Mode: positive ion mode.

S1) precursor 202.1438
strong (>30%): 97.1012 [C7H13+] 107.0855 [C8H11+] 125.0961 [C8H13O+] 170.1175 [C9H16NO2+]
medium (5-30%): 83.0856 [C6H11+] 124.1121 [C8H14N+] 135.0804 [C9H11O+] 142.1226 [C8H16NO+] 152.1069 [C9H14NO+] 153.0910 [C9H13O2+]
Interpretation: The ion is C10H20NO3+. (p = 1.00). Observed at 338 s.

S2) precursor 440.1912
strong (>30%): 313.1436 [C19H21O4+] 341.1382 [C20H21O5+] 359.1490 [C20H23O6+] 377.1598 [C20H25O7+] 387.1432 [C21H23O7+] 387.1820 405.1542 [C21H25O8+] 423.1630
medium (5-30%): 345.1336 [C19H21O6+] 405.1940
Interpretation: Ion C21H30NO9+, likely [M+NH4]+ of C21H26O9; structure open. (p = 0.98). Observed at 338 s.

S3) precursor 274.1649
strong (>30%): 96.0808 [C6H10N+] 101.0597 [C5H9O2+] 114.0550 [C5H8NO2+] 114.0914 [C6H12NO+] 129.0546 [C6H9O3+] 129.0910 [C7H13O2+] 182.1176 [C10H16NO2+] 210.1125 [C11H16NO3+] 228.1232 [C11H18NO4+] 242.1387 [C12H20NO4+]
Interpretation: The ion is C13H24NO5+. Likely class: Fatty Acyls. (p = 1.00). Observed at 339 s.

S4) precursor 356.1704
strong (>30%): 275.1291 293.1386 [C16H21O5+] 303.1238 [C17H19O5+] 303.1602 321.1343 [C17H21O6+] 321.1710 324.1443 [C16H22NO6+] 339.1450 [C17H23O7+] 356.1717 [C17H26NO7+ precursor]
medium (5-30%): 249.1486 [C15H21O3+]
Interpretation: The ion is C17H26NO7+. (p = 1.00). Observed at 340 s.

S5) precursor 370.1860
strong (>30%): 128.0706 209.9775 210.9810 289.1437 [C17H21O4+] 307.1541 [C17H23O5+] 317.1384 [C18H21O5+] 335.1490 [C18H23O6+] 353.1598 [C18H25O7+]
medium (5-30%): 83.0731 271.1331 [C17H19O3+]
Interpretation: The ion is C18H28NO7+. (p = 1.00). Observed at 341 s.

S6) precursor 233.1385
strong (>30%): 111.0440 [C6H7O2+] 115.0753 [C6H11O2+] 129.0545 [C6H9O3+] 143.0702 [C7H11O3+] 161.0808 [C7H13O4+]
medium (5-30%): 83.0492 [C5H7O+] 97.0648 [C6H9O+] 101.0597 [C5H9O2+] 123.0804 [C8H11O+] 151.0753 [C9H11O2+]
Interpretation: Ion C11H21O5+, likely [M+H]+ of C11H20O5; structure open. Likely class: Hydroxy acids and derivatives. (p = 0.99). Observed at 343 s.
Possible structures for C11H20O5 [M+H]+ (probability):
  15% 6-O-(4-hydroxybutyl) 1-O-methyl hexanedioate, COC(=O)CCCCC(=O)OCCCCO
  9% 7-(4-hydroxybutoxy)-7-oxoheptanoic acid, O=C(O)CCCCCC(=O)OCCCCO
  4% 7-(3-hydroxybutoxy)-7-oxoheptanoic acid, CC(O)CCOC(=O)CCCCCC(=O)O
  72% not listed

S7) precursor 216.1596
strong (>30%): 170.1539 [C10H20NO+] 198.1488 [C11H20NO2+]
medium (5-30%): 88.1121 [C5H14N+] 114.0913 [C6H12NO+]
weak (<5%): 85.0649 [C5H9O+] 181.1223
Interpretation: Ion C11H22NO3+, likely [M+H]+ of C11H21NO3; structure open. (p = 1.00). Observed at 345 s.
Possible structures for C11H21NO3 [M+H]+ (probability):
  39% 6-oxo-6-(pentylamino)hexanoic acid, CCCCCNC(=O)CCCCC(=O)O
  19% 6-(3-methylbutylamino)-6-oxohexanoic acid, CC(C)CCNC(=O)CCCCC(=O)O
  9% 6-(2-methylbutylamino)-6-oxohexanoic acid, CCC(C)CNC(=O)CCCCC(=O)O
  33% not listed

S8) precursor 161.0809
strong (>30%): 111.0441 [C6H7O2+] 115.0754 [C6H11O2+] 129.0547 [C6H9O3+]
medium (5-30%): 83.0493 [C5H7O+] 97.0649 [C6H9O+] 101.0598 [C5H9O2+] 143.0704 [C7H11O3+] 161.0810 [C7H13O4+ precursor]
weak (<5%): 133.0648
Interpretation: The ion is C7H13O4+. (p = 1.00). Observed at 346 s.

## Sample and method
Source given for the study: environmental samples
Instrument: Q Exactive
Study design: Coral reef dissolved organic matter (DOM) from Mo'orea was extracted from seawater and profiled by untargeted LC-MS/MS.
Sample metadata: method: Q Exactive LC-MS/MS, PPL extract; setting: coral reef, Mo'orea; material: seawater DOM (PPL extract)
Study: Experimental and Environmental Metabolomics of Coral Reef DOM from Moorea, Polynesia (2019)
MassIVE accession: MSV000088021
